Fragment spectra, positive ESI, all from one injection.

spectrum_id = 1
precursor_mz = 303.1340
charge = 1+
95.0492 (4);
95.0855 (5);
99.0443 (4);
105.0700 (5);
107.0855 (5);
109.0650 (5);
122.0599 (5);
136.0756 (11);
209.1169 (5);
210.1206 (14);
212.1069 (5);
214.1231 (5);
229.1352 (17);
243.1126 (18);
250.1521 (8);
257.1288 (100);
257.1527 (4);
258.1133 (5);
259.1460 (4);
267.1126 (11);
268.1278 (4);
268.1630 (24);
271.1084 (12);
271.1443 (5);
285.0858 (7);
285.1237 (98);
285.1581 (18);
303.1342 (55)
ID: C16H19N2O4+; most likely C16H18N2O4 as [M+H]+. No structure assigned. Confidence 0.70. tR 309 s.
Peaks:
  95.0492 = C6H7O+
  95.0855 = C7H11+
  99.0443 = C5H7O2+
  105.0700 = C8H9+
  107.0855 = C8H11+
  109.0650 = C7H9O+
  122.0599 = C7H8NO+
  136.0756 = C8H10NO+
  209.1169 = C12H17O3+ (C4H2N2O lost)
  212.1069 = C14H14NO+ (C2H5NO3 lost)
  214.1231 = C14H16NO+ (C2H3NO3 lost)
  243.1126 = C14H15N2O2+ (C2H4O2 lost)
  257.1288 = C15H17N2O2+ (CH2O2 lost)
  258.1133 = C15H16NO3+ (CH3NO lost)
  267.1126 = C16H15N2O2+ (2 H2O lost)
  271.1084 = C15H15N2O3+ (CH4O lost)
  285.1237 = C16H17N2O3+ (H2O lost)
  303.1342 = C16H19N2O4+ precursor

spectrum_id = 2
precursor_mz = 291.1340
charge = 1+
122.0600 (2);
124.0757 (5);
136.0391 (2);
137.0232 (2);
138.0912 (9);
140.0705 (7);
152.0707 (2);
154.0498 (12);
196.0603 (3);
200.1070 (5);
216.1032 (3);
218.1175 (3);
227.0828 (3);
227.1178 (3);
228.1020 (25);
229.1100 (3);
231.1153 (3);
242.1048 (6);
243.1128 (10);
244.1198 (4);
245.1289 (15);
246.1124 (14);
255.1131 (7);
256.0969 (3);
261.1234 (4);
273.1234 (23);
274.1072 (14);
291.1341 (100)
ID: C15H19N2O4+; most likely C15H18N2O4 as [M+H]+. No structure assigned. Confidence 0.81. tR 310 s.
Peaks:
  122.0600 = C7H8NO+
  124.0757 = C7H10NO+
  136.0391 = C7H6NO2+
  137.0232 = C7H5O3+
  138.0912 = C8H12NO+
  140.0705 = C7H10NO2+
  152.0707 = C8H10NO2+
  154.0498 = C7H8NO3+
  196.0603 = C9H10NO4+ (C6H9N lost)
  200.1070 = C13H14NO+ (C2H5NO3 lost)
  218.1175 = C13H16NO2+ (C2H3NO2 lost)
  227.1178 = C14H15N2O+ (CH2O2 + H2O lost)
  228.1020 = C14H14NO2+ (CH5NO2 lost)
  229.1100 = C14H15NO2+•
  242.1048 = C14H14N2O2+•
  243.1128 = C14H15N2O2+ (CH4O2 lost)
  244.1198 = C14H16N2O2+•
  245.1289 = C14H17N2O2+ (CH2O2 lost)
  246.1124 = C14H16NO3+ (CH3NO lost)
  255.1131 = C15H15N2O2+ (2 H2O lost)
  256.0969 = C15H14NO3+ (H2O + NH3 lost)
  261.1234 = C14H17N2O3+ (CH2O lost)
  273.1234 = C15H17N2O3+ (H2O lost)
  274.1072 = C15H16NO4+ (NH3 lost)
  291.1341 = C15H19N2O4+ precursor

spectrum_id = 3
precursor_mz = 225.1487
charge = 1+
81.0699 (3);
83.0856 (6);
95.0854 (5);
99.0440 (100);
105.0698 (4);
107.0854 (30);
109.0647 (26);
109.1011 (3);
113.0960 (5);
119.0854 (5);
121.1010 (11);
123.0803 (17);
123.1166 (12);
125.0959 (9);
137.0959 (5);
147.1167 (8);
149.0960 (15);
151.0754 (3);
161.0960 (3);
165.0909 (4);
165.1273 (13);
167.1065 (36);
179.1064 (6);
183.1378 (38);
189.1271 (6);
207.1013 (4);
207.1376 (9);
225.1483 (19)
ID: Ion formula C13H21O3+; adduct and structure open. Confidence 1.00. tR 311 s.
Peaks:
  83.0856 = C6H11+
  95.0854 = C7H11+
  99.0440 = C5H7O2+
  107.0854 = C8H11+
  109.0647 = C7H9O+
  113.0960 = C7H13O+
  119.0854 = C9H11+
  123.0803 = C8H11O+
  123.1166 = C9H15+
  125.0959 = C8H13O+
  137.0959 = C9H13O+ (C4H8O2 lost)
  147.1167 = C11H15+ (C2H6O3 lost)
  149.0960 = C10H13O+ (C3H8O2 lost)
  165.1273 = C11H17O+ (C2H4O2 lost)
  167.1065 = C10H15O2+ (C3H6O lost)
  179.1064 = C11H15O2+ (C2H6O lost)
  183.1378 = C11H19O2+ (C2H2O lost)
  189.1271 = C13H17O+ (2 H2O lost)
  207.1376 = C13H19O2+ (H2O lost)
  225.1483 = C13H21O3+ precursor

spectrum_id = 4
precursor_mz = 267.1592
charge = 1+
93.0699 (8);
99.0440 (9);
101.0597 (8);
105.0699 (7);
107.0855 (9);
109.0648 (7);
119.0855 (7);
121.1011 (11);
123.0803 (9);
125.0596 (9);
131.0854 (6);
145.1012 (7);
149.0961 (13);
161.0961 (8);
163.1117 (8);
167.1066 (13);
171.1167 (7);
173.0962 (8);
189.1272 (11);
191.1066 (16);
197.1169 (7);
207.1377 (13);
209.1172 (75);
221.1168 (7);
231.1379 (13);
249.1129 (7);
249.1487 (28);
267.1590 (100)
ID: Ion formula C15H23O4+; adduct and structure open. Confidence 1.00. tR 315 s.
Peaks:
  93.0699 = C7H9+
  99.0440 = C5H7O2+
  101.0597 = C5H9O2+
  105.0699 = C8H9+
  107.0855 = C8H11+
  109.0648 = C7H9O+
  119.0855 = C9H11+
  123.0803 = C8H11O+
  125.0596 = C7H9O2+
  131.0854 = C10H11+
  145.1012 = C11H13+
  149.0961 = C10H13O+
  161.0961 = C11H13O+
  163.1117 = C11H15O+
  167.1066 = C10H15O2+
  171.1167 = C13H15+ (C2H8O4 lost)
  173.0962 = C12H13O+ (C3H10O3 lost)
  189.1272 = C13H17O+ (C2H6O3 lost)
  191.1066 = C12H15O2+ (C3H8O2 lost)
  197.1169 = C11H17O3+ (C4H6O lost)
  207.1377 = C13H19O2+ (C2H4O2 lost)
  209.1172 = C12H17O3+ (C3H6O lost)
  221.1168 = C13H17O3+ (C2H6O lost)
  231.1379 = C15H19O2+ (2 H2O lost)
  249.1487 = C15H21O3+ (H2O lost)
  267.1590 = C15H23O4+ precursor

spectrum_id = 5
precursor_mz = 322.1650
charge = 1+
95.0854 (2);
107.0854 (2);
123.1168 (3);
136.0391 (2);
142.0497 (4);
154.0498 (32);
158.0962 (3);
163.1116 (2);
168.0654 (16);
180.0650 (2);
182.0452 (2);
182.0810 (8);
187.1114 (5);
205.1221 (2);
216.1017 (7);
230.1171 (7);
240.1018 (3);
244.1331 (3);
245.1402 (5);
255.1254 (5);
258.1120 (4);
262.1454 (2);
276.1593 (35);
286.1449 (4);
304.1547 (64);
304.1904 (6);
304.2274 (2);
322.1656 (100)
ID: C17H24NO5+; most likely C17H23NO5 as [M+H]+. No structure assigned. Confidence 0.97. tR 317 s.
Peaks:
  123.1168 = C9H15+
  142.0497 = C6H8NO3+
  154.0498 = C7H8NO3+
  158.0962 = C11H12N+
  168.0654 = C8H10NO3+
  182.0810 = C9H12NO3+
  187.1114 = C13H15O+
  216.1017 = C13H14NO2+
  230.1171 = C14H16NO2+ (C3H8O3 lost)
  240.1018 = C15H14NO2+ (C2H10O3 lost)
  244.1331 = C15H18NO2+ (C2H6O3 lost)
  258.1120 = C15H16NO3+ (C2H8O2 lost)
  276.1593 = C16H22NO3+ (CH2O2 lost)
  304.1547 = C17H22NO4+ (H2O lost)
  322.1656 = C17H24NO5+ precursor

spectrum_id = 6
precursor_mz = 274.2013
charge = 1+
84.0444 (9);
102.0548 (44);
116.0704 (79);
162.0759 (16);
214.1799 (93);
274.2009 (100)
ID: Ion formula C14H28NO4+; adduct and structure open. Likely class: Carboxylic acids and derivatives. Confidence 1.00. tR 318 s.
Peaks:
  84.0444 = C4H6NO+
  102.0548 = C4H8NO2+
  116.0704 = C5H10NO2+
  162.0759 = C6H12NO4+
  214.1799 = C12H24NO2+ (C2H4O2 lost)
  274.2009 = C14H28NO4+ precursor

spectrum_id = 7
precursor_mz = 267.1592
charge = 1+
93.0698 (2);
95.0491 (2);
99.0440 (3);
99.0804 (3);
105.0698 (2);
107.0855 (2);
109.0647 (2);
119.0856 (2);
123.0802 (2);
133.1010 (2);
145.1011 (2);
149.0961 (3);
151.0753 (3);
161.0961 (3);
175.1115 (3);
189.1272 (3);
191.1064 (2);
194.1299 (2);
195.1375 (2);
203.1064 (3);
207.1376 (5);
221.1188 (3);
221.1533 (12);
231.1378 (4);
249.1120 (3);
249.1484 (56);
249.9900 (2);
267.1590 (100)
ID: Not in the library, but it fragments like parthenolide (C=C1C(=O)OC2C1CCC(C)=CCCC1(C)OC21) offset by +18.0106 = +H2O. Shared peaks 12, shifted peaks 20. That gives C15H23O4+. The scaffold is a hypothesis. tR 324 s.
Peaks:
  93.0698 = C7H9+
  99.0804 = C6H11O+
  105.0698 = C8H9+
  107.0855 = C8H11+
  109.0647 = C7H9O+
  119.0856 = C9H11+
  123.0802 = C8H11O+
  145.1011 = C11H13+
  149.0961 = C10H13O+
  151.0753 = C9H11O2+
  161.0961 = C11H13O+
  175.1115 = C12H15O+ (C3H8O3 lost)
  189.1272 = C13H17O+ (C2H6O3 lost)
  191.1064 = C12H15O2+ (C3H8O2 lost)
  203.1064 = C13H15O2+ (C2H8O2 lost)
  207.1376 = C13H19O2+ (C2H4O2 lost)
  221.1533 = C14H21O2+ (CH2O2 lost)
  231.1378 = C15H19O2+ (2 H2O lost)
  249.1484 = C15H21O3+ (H2O lost)
  267.1590 = C15H23O4+ precursor

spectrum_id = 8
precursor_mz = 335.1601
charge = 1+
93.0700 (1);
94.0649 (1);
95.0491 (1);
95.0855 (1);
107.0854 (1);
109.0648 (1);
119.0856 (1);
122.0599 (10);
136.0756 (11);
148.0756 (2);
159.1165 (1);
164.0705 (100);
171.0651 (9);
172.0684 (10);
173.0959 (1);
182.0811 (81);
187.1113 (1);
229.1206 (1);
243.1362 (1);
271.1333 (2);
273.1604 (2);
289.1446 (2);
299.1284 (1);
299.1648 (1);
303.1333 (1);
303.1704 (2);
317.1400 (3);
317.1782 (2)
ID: Ion formula C17H23N2O5+; adduct and structure open. Confidence 0.97. tR 326 s.
Peaks:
  122.0599 = C7H8NO+
  136.0756 = C8H10NO+
  164.0705 = C9H10NO2+
  171.0651 = C8H11O4+
  182.0811 = C9H12NO3+
Candidates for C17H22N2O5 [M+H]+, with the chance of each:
  34% CC(=O)c1c(C)[nH]c(C(=O)N2CC3COCCC3(C(=O)O)C2)c1C
  66% other

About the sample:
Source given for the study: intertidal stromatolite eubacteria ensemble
Mass spectrometer: Q Exactive
Study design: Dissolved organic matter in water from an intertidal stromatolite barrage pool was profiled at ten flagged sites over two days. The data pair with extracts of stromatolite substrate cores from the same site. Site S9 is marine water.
Setting: stromatolite barrage pool
Material: pool water (dissolved organic matter)
Site: S8
Method: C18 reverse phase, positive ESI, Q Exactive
Extract: methanol (100%)
Study: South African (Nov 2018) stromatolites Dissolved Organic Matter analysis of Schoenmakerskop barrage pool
